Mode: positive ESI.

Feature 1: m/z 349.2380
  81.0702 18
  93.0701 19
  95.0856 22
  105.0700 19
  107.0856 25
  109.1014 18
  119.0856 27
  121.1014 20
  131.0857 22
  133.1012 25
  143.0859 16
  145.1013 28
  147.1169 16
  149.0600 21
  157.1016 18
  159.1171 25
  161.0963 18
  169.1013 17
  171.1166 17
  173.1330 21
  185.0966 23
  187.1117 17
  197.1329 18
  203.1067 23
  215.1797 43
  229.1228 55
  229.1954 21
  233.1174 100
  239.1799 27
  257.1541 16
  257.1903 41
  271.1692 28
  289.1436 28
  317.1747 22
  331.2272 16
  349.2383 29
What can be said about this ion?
Ion formula C21H33O4+; adduct and structure open. (p = 1.00). Retention time: 585 s.
Peak formulas, by exact mass: 81.0702: C6H9+ | 93.0701: C7H9+ | 95.0856: C7H11+ | 105.0700: C8H9+ | 107.0856: C8H11+ | 109.1014: C8H13+ | 119.0856: C9H11+ | 121.1014: C9H13+ | 131.0857: C10H11+ | 133.1012: C10H13+ | 143.0859: C11H11+ | 145.1013: C11H13+ | 147.1169: C11H15+ | 149.0600: C9H9O2+ | 157.1016: C12H13+ loss of C9H20O4 | 159.1171: C12H15+ loss of C9H18O4 | 161.0963: C11H13O+ loss of C10H20O3 | 169.1013: C13H13+ loss of C8H20O4 | 171.1166: C13H15+ loss of C8H18O4 | 173.1330: C13H17+ loss of C8H16O4 | 185.0966: C13H13O+ loss of C8H20O3 | 187.1117: C13H15O+ loss of C8H18O3 | 203.1067: C13H15O2+ loss of C8H18O2 | 215.1797: C16H23+ loss of C5H10O4 | 229.1954: C17H25+ loss of C4H8O4 | 233.1174: C14H17O3+ loss of C7H16O | 239.1799: C18H23+ loss of C3H10O4 | 257.1903: C18H25O+ loss of C3H8O3 | 271.1692: C18H23O2+ loss of C3H10O2 | 331.2272: C21H31O3+ loss of H2O | 349.2383: precursor

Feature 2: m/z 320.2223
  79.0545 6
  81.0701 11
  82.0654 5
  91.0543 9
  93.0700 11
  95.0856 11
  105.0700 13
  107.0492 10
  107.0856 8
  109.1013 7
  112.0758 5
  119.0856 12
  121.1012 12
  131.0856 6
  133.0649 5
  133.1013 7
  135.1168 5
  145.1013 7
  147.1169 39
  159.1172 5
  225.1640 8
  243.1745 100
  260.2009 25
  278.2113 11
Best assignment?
Ion formula C19H30NO3+; adduct and structure open. (p = 1.00). Retention time: 597 s.
Peak formulas, by exact mass: 79.0545: C6H7+ | 81.0701: C6H9+ | 82.0654: C5H8N+ | 91.0543: C7H7+ | 93.0700: C7H9+ | 95.0856: C7H11+ | 105.0700: C8H9+ | 107.0492: C7H7O+ | 107.0856: C8H11+ | 109.1013: C8H13+ | 112.0758: C6H10NO+ | 119.0856: C9H11+ | 121.1012: C9H13+ loss of C10H17NO3 | 131.0856: C10H11+ loss of C9H19NO3 | 133.0649: C9H9O+ loss of C10H21NO2 | 133.1013: C10H13+ loss of C9H17NO3 | 135.1168: C10H15+ loss of C9H15NO3 | 145.1013: C11H13+ loss of C8H17NO3 | 147.1169: C11H15+ loss of C8H15NO3 | 159.1172: C12H15+ loss of C7H15NO3 | 225.1640: C17H21+ loss of C2H9NO3 | 243.1745: C17H23O+ loss of C2H7NO2 | 260.2009: C17H26NO+ loss of C2H4O2 | 278.2113: C17H28NO2+ loss of C2H2O

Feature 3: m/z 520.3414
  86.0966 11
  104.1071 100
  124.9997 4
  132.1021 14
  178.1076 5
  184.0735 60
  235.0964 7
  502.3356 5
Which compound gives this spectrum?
LPC 18:2, C26H50NO7P, [M+H]+; lysophosphatidylcholine by its class-specific fragments. Retention time: 602 s.
Peak formulas, by exact mass: 86.0966: C5H12N+ | 104.1071: C5H14NO+ | 124.9997: C2H6O4P+ | 132.1021: C6H14NO2+ | 178.1076: C7H16NO4+ | 184.0735: C5H15NO4P+ | 235.0964: C13H15O4+

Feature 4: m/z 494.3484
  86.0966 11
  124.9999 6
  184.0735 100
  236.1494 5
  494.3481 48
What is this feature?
No annotation. Retention time: 584 s.

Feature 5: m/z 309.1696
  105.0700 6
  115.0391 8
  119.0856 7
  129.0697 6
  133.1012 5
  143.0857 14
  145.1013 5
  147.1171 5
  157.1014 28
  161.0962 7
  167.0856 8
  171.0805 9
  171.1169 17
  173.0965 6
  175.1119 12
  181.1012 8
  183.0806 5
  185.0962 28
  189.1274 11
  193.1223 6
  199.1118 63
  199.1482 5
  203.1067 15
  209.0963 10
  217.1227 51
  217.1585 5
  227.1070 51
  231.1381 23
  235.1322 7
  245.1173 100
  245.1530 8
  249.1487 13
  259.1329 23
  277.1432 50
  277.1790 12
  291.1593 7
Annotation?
Ion formula C17H25O5+; adduct and structure open. (p = 1.00). Retention time: 591 s.
Peak formulas, by exact mass: 105.0700: C8H9+ | 115.0391: C5H7O3+ loss of C12H18O2 | 119.0856: C9H11+ loss of C8H14O5 | 129.0697: C10H9+ loss of C7H16O5 | 133.1012: C10H13+ loss of C7H12O5 | 143.0857: C11H11+ loss of C6H14O5 | 145.1013: C11H13+ loss of C6H12O5 | 147.1171: C11H15+ loss of C6H10O5 | 157.1014: C12H13+ loss of C5H12O5 | 161.0962: C11H13O+ loss of C6H12O4 | 167.0856: C13H11+ loss of C4H14O5 | 171.1169: C13H15+ loss of C4H10O5 | 173.0965: C12H13O+ loss of C5H12O4 | 175.1119: C12H15O+ loss of C5H10O4 | 181.1012: C14H13+ loss of C3H12O5 | 189.1274: C13H17O+ loss of C4H8O4 | 193.1223: C12H17O2+ loss of C5H8O3 | 199.1118: C14H15O+ loss of C3H10O4 | 199.1482: C15H19+ loss of C2H6O5 | 203.1067: C13H15O2+ loss of C4H10O3 | 209.0963: C15H13O+ loss of C2H12O4 | 217.1227: C14H17O2+ loss of C3H8O3 | 217.1585: C15H21O+ loss of C2H4O4 | 227.1070: C15H15O2+ loss of C2H10O3 | 231.1381: C15H19O2+ loss of C2H6O3 | 235.1322: C14H19O3+ loss of C3H6O2 | 245.1173: C15H17O3+ loss of C2H8O2 | 245.1530: C16H21O2+ loss of CH2O2 + H2O | 249.1487: C15H21O3+ loss of C2H4O2 | 259.1329: C16H19O3+ loss of CH6O2 | 277.1432: C16H21O4+ loss of CH4O | 291.1593: C17H23O4+ loss of H2O

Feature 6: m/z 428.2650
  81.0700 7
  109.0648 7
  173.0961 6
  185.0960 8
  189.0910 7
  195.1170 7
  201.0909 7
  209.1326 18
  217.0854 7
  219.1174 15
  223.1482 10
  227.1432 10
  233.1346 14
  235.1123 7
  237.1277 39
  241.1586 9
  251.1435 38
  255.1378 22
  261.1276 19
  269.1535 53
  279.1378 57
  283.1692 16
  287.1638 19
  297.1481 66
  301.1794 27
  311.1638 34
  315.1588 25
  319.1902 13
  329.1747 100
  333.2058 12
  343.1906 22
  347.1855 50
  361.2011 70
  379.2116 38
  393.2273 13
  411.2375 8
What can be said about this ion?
C22H38NO7+; most likely C22H34O7 as [M+NH4]+. No structure assigned. (p = 0.99). Retention time: 586 s.
Peak formulas, by exact mass: 81.0700: C6H9+ | 109.0648: C7H9O+ | 173.0961: C12H13O+ | 185.0960: C13H13O+ | 189.0910: C12H13O2+ | 195.1170: C15H15+ | 201.0909: C13H13O2+ | 209.1326: C16H17+ | 217.0854: C13H13O3+ | 219.1174: C17H15+ | 223.1482: C17H19+ | 227.1432: C16H19O+ | 235.1123: C17H15O+ loss of C5H23NO6 | 283.1692: C19H23O2+ loss of C3H15NO5 | 297.1481: C19H21O3+ loss of C3H17NO4 | 301.1794: C19H25O3+ loss of C3H13NO4 | 311.1638: C20H23O3+ loss of C2H15NO4 | 315.1588: C19H23O4+ loss of C3H15NO3 | 319.1902: C19H27O4+ loss of C3H11NO3 | 329.1747: C20H25O4+ loss of C2H13NO3 | 333.2058: C20H29O4+ loss of C2H9NO3 | 343.1906: C21H27O4+ loss of CH11NO3 | 347.1855: C20H27O5+ loss of C2H11NO2 | 361.2011: C21H29O5+ loss of CH9NO2 | 379.2116: C21H31O6+ loss of CH7NO | 393.2273: C22H33O6+ loss of H2O + NH3 | 411.2375: C22H35O7+ loss of NH3

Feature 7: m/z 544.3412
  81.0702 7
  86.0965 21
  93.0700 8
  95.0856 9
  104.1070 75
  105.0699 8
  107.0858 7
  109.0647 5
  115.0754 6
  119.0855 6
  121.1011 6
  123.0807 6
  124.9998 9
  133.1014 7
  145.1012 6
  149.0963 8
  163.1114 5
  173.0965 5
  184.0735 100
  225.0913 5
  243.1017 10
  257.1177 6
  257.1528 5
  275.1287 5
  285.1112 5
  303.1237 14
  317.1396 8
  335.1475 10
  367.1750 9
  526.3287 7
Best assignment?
Fragments are those of a lysophosphatidylcholine. Mass fits LPC 20:4, C28H50NO7P, as [M+H]+. The chain is known only by its carbons and double bonds. Retention time: 602 s.
Peak formulas, by exact mass: 81.0702: C6H9+ | 86.0965: C5H12N+ | 93.0700: C7H9+ | 95.0856: C7H11+ | 104.1070: C5H14NO+ | 105.0699: C8H9+ | 107.0858: C8H11+ | 109.0647: C7H9O+ | 115.0754: C6H11O2+ | 119.0855: C9H11+ | 121.1011: C9H13+ | 123.0807: C8H11O+ | 124.9998: C2H6O4P+ | 133.1014: C10H13+ | 145.1012: C11H13+ | 149.0963: C10H13O+ | 163.1114: C11H15O+ | 173.0965: C12H13O+ | 184.0735: C5H15NO4P+ | 225.0913: C15H13O2+ | 243.1017: C15H15O3+ | 257.1177: C16H17O3+ | 257.1528: C17H21O2+ | 275.1287: C16H19O4+ | 285.1112: C17H17O4+ | 303.1237: C13H22NO5P+• | 526.3287: C28H49NO6P+ loss of H2O

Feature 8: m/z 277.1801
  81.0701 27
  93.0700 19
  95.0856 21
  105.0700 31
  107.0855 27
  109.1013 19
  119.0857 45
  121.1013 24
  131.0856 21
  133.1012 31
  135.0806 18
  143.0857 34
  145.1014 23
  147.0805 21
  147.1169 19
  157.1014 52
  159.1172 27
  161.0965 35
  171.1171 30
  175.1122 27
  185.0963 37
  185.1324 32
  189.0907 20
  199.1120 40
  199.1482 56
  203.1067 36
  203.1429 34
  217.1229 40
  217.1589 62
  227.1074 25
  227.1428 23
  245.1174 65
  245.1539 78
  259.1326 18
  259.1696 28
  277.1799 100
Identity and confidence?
Ion formula C17H25O3+; adduct and structure open. (p = 1.00). Retention time: 602 s.
Peak formulas, by exact mass: 81.0701: C6H9+ loss of C11H16O3 | 93.0700: C7H9+ loss of C10H16O3 | 95.0856: C7H11+ loss of C10H14O3 | 105.0700: C8H9+ loss of C9H16O3 | 107.0855: C8H11+ loss of C9H14O3 | 109.1013: C8H13+ loss of C9H12O3 | 119.0857: C9H11+ loss of C8H14O3 | 121.1013: C9H13+ loss of C8H12O3 | 131.0856: C10H11+ loss of C7H14O3 | 133.1012: C10H13+ loss of C7H12O3 | 135.0806: C9H11O+ loss of C8H14O2 | 143.0857: C11H11+ loss of C6H14O3 | 145.1014: C11H13+ loss of C6H12O3 | 147.0805: C10H11O+ loss of C7H14O2 | 147.1169: C11H15+ loss of C6H10O3 | 157.1014: C12H13+ loss of C5H12O3 | 159.1172: C12H15+ loss of C5H10O3 | 161.0965: C11H13O+ loss of C6H12O2 | 171.1171: C13H15+ loss of C4H10O3 | 175.1122: C12H15O+ loss of C5H10O2 | 185.1324: C14H17+ loss of C3H8O3 | 189.0907: C12H13O2+ loss of C5H12O | 199.1120: C14H15O+ loss of C3H10O2 | 199.1482: C15H19+ loss of C2H6O3 | 203.1067: C13H15O2+ loss of C4H10O | 203.1429: C14H19O+ loss of C3H6O2 | 217.1229: C14H17O2+ loss of C3H8O | 217.1589: C15H21O+ loss of C2H4O2 | 227.1428: C16H19O+ loss of CH6O2 | 245.1539: C16H21O2+ loss of CH4O | 259.1696: C17H23O2+ loss of H2O | 277.1799: precursor

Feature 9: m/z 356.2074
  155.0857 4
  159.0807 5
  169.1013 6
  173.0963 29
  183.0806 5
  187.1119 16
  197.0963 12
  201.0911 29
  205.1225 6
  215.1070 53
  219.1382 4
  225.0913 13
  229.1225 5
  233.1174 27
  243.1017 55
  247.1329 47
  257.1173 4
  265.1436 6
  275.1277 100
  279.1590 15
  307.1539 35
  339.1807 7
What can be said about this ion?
C18H30NO6+; most likely C18H26O6 as [M+NH4]+. No structure assigned. (p = 0.99). Retention time: 586 s.
Peak formulas, by exact mass: 155.0857: C12H11+ | 159.0807: C11H11O+ loss of C7H19NO5 | 169.1013: C13H13+ loss of C5H17NO6 | 173.0963: C12H13O+ loss of C6H17NO5 | 183.0806: C13H11O+ loss of C5H19NO5 | 187.1119: C13H15O+ loss of C5H15NO5 | 205.1225: C13H17O2+ loss of C5H13NO4 | 219.1382: C14H19O2+ loss of C4H11NO4 | 225.0913: C15H13O2+ loss of C3H17NO4 | 229.1225: C15H17O2+ loss of C3H13NO4 | 243.1017: C15H15O3+ loss of C3H15NO3 | 247.1329: C15H19O3+ loss of C3H11NO3 | 257.1173: C16H17O3+ loss of C2H13NO3 | 265.1436: C15H21O4+ loss of C3H9NO2 | 275.1277: C16H19O4+ loss of C2H11NO2 | 279.1590: C16H23O4+ loss of C2H7NO2 | 307.1539: C17H23O5+ loss of CH7NO | 339.1807: C18H27O6+ loss of NH3

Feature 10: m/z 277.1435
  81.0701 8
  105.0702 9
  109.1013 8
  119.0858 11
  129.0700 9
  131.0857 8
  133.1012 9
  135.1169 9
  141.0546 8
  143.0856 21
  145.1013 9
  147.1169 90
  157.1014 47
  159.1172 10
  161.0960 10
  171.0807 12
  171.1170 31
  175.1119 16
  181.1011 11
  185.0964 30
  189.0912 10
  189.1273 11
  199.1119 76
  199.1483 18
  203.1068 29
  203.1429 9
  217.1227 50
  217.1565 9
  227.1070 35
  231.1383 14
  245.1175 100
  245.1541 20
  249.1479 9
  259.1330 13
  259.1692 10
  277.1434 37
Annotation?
Ion formula C16H21O4+; adduct and structure open. (p = 1.00) Possibly an in-source product of scan 5. Retention time: 592 s.
Peak formulas, by exact mass: 81.0701: C6H9+ loss of C10H12O4 | 105.0702: C8H9+ loss of C8H12O4 | 109.1013: C8H13+ loss of C8H8O4 | 119.0858: C9H11+ loss of C7H10O4 | 129.0700: C10H9+ loss of C6H12O4 | 131.0857: C10H11+ loss of C6H10O4 | 133.1012: C10H13+ loss of C6H8O4 | 135.1169: C10H15+ loss of C6H6O4 | 141.0546: C7H9O3+ loss of C9H12O | 143.0856: C11H11+ loss of C5H10O4 | 145.1013: C11H13+ loss of C5H8O4 | 147.1169: C11H15+ loss of C5H6O4 | 157.1014: C12H13+ loss of C4H8O4 | 159.1172: C12H15+ loss of C4H6O4 | 161.0960: C11H13O+ loss of C5H8O3 | 171.0807: C12H11O+ loss of C4H10O3 | 171.1170: C13H15+ loss of C3H6O4 | 175.1119: C12H15O+ loss of C4H6O3 | 181.1011: C14H13+ loss of C2H8O4 | 185.0964: C13H13O+ loss of C3H8O3 | 189.0912: C12H13O2+ loss of C4H8O2 | 189.1273: C13H17O+ loss of C3H4O3 | 199.1119: C14H15O+ loss of C2H6O3 | 199.1483: C15H19+ loss of CH2O4 | 203.1068: C13H15O2+ loss of C3H6O2 | 203.1429: C14H19O+ loss of C2H2O3 | 217.1227: C14H17O2+ loss of C2H4O2 | 227.1070: C15H15O2+ loss of CH6O2 | 231.1383: C15H19O2+ loss of CH2O2 | 245.1175: C15H17O3+ loss of CH4O | 249.1479: C15H21O3+ loss of CO | 259.1330: C16H19O3+ loss of H2O | 277.1434: precursor

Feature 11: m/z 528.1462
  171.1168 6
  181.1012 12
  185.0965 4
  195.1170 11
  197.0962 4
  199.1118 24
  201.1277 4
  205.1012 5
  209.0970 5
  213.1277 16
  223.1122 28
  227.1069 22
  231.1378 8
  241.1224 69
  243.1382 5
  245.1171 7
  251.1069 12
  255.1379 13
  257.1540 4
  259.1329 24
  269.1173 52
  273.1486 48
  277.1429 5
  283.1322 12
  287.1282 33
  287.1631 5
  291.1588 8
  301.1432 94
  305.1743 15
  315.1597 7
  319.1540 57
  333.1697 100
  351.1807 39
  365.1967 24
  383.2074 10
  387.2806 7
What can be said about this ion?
No annotation. Retention time: 595 s.

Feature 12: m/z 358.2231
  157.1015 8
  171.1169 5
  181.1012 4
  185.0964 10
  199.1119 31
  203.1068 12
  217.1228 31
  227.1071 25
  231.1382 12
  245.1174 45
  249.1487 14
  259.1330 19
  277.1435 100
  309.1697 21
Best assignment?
C18H32NO6+; most likely C18H28O6 as [M+NH4]+. No structure assigned. (p = 0.97). Retention time: 587 s.
Peak formulas, by exact mass: 157.1015: C12H13+ | 171.1169: C13H15+ loss of C5H17NO6 | 181.1012: C14H13+ loss of C4H19NO6 | 185.0964: C13H13O+ loss of C5H19NO5 | 227.1071: C15H15O2+ loss of C3H17NO4 | 231.1382: C15H19O2+ loss of C3H13NO4 | 245.1174: C15H17O3+ loss of C3H15NO3 | 249.1487: C15H21O3+ loss of C3H11NO3 | 259.1330: C16H19O3+ loss of C2H13NO3 | 277.1435: C16H21O4+ loss of C2H11NO2 | 309.1697: C17H25O5+ loss of CH7NO

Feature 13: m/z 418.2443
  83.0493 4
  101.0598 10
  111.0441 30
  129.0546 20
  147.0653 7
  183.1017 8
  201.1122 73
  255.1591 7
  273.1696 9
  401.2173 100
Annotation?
Ion formula C20H36NO8+; adduct and structure open. Likely class: Carboxylic acids and derivatives. (p = 1.00). Retention time: 584 s.
Peak formulas, by exact mass: 83.0493: C5H7O+ | 101.0598: C5H9O2+ | 111.0441: C6H7O2+ | 129.0546: C6H9O3+ | 147.0653: C6H11O4+ | 183.1017: C10H15O3+ | 201.1122: C10H17O4+ | 255.1591: C14H23O4+ loss of C6H13NO4 | 273.1696: C14H25O5+ loss of C6H11NO3 | 401.2173: C20H33O8+ loss of NH3

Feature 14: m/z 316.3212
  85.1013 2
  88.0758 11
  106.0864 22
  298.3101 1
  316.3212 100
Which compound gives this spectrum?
Ion formula C19H42NO2+; adduct and structure open. (p = 1.00). Retention time: 591 s.
Peak formulas, by exact mass: 85.1013: C6H13+ | 298.3101: C19H40NO+ loss of H2O | 316.3212: precursor

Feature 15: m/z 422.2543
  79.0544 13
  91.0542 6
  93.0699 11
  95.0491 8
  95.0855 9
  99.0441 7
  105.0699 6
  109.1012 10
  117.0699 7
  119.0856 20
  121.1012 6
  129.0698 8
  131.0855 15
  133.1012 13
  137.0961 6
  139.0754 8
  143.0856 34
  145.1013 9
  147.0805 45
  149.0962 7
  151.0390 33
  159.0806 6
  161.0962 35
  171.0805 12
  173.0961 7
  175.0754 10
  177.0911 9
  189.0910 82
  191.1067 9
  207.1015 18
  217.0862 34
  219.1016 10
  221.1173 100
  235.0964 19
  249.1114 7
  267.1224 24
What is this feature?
Ion formula C23H36NO6+; adduct and structure open. (p = 1.00). Retention time: 590 s.
Peak formulas, by exact mass: 79.0544: C6H7+ | 91.0542: C7H7+ | 93.0699: C7H9+ | 95.0491: C6H7O+ | 95.0855: C7H11+ | 99.0441: C5H7O2+ | 105.0699: C8H9+ | 109.1012: C8H13+ | 117.0699: C9H9+ | 119.0856: C9H11+ | 121.1012: C9H13+ | 129.0698: C10H9+ | 131.0855: C10H11+ | 133.1012: C10H13+ | 137.0961: C9H13O+ | 139.0754: C8H11O2+ | 143.0856: C11H11+ | 145.1013: C11H13+ | 147.0805: C10H11O+ | 149.0962: C10H13O+ | 151.0390: C8H7O3+ | 159.0806: C11H11O+ | 161.0962: C11H13O+ | 171.0805: C12H11O+ | 173.0961: C12H13O+ | 175.0754: C11H11O2+ | 177.0911: C11H13O2+ | 189.0910: C12H13O2+ | 191.1067: C12H15O2+ | 207.1015: C12H15O3+ | 217.0862: C13H13O3+ | 219.1016: C13H15O3+ | 221.1173: C13H17O3+ | 235.0964: C13H15O4+ loss of C10H21NO2 | 249.1114: C14H17O4+ loss of C9H19NO2 | 267.1224: C14H19O5+ loss of C9H17NO

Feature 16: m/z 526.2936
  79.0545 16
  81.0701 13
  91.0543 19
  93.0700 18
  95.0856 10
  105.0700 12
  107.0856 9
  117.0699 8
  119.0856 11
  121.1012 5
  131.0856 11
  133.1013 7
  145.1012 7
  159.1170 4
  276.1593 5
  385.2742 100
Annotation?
LPE 22:6, C27H44NO7P, [M+H]+; lysophosphatidylethanolamine by its class-specific fragments. Retention time: 595 s.
Peak formulas, by exact mass: 79.0545: C6H7+ | 81.0701: C6H9+ | 91.0543: C7H7+ | 93.0700: C7H9+ | 95.0856: C7H11+ | 105.0700: C8H9+ | 107.0856: C8H11+ | 117.0699: C9H9+ | 119.0856: C9H11+ | 121.1012: C9H13+ | 131.0856: C10H11+ | 133.1013: C10H13+ | 145.1012: C11H13+ | 159.1170: C12H15+ | 276.1593: C16H22NO3+ | 385.2742: C25H37O3+ loss of C2H8NO4P

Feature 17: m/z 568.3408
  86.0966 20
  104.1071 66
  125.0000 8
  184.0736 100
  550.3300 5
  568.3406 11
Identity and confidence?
Fragments are those of a lysophosphatidylcholine. Mass fits LPC 22:6, C30H50NO7P, as [M+H]+. Retention time: 601 s.
Peak formulas, by exact mass: 86.0966: C5H12N+ | 104.1071: C5H14NO+ | 125.0000: C2H6O4P+ | 184.0736: C5H15NO4P+ | 550.3300: C30H49NO6P+ loss of H2O | 568.3406: precursor

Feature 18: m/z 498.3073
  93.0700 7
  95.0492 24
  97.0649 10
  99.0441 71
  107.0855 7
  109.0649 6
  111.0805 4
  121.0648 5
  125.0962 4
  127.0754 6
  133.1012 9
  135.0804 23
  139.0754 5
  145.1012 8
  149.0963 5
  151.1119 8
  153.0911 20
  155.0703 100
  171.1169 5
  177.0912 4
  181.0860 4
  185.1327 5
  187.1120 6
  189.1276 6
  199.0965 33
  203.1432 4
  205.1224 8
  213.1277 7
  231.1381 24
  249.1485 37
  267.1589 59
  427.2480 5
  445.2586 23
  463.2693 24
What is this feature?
C26H44NO8+; most likely C26H40O8 as [M+NH4]+. No structure assigned. (p = 0.92). Retention time: 589 s.
Peak formulas, by exact mass: 93.0700: C7H9+ | 95.0492: C6H7O+ | 97.0649: C6H9O+ | 99.0441: C5H7O2+ | 107.0855: C8H11+ | 109.0649: C7H9O+ | 111.0805: C7H11O+ | 121.0648: C8H9O+ | 125.0962: C8H13O+ | 127.0754: C7H11O2+ | 133.1012: C10H13+ | 135.0804: C9H11O+ | 139.0754: C8H11O2+ | 145.1012: C11H13+ | 149.0963: C10H13O+ | 151.1119: C10H15O+ | 153.0911: C9H13O2+ | 155.0703: C8H11O3+ | 171.1169: C13H15+ | 177.0912: C11H13O2+ | 181.0860: C10H13O3+ | 185.1327: C14H17+ | 187.1120: C13H15O+ | 189.1276: C13H17O+ | 199.0965: C10H15O4+ | 203.1432: C14H19O+ | 205.1224: C13H17O2+ | 213.1277: C15H17O+ | 231.1381: C15H19O2+ | 249.1485: C15H21O3+ | 267.1589: C15H23O4+ | 427.2480: C26H35O5+ loss of H9NO3 | 445.2586: C26H37O6+ loss of 2 H2O + NH3 | 463.2693: C26H39O7+ loss of H2O + NH3

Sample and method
Source given for the study: environmental samples
MS platform: Q Exactive
Preparation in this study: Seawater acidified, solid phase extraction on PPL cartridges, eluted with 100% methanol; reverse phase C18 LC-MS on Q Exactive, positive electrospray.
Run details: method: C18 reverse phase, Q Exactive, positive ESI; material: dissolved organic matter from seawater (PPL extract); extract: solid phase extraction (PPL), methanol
Title: Lab ETNP 2017 and 2018
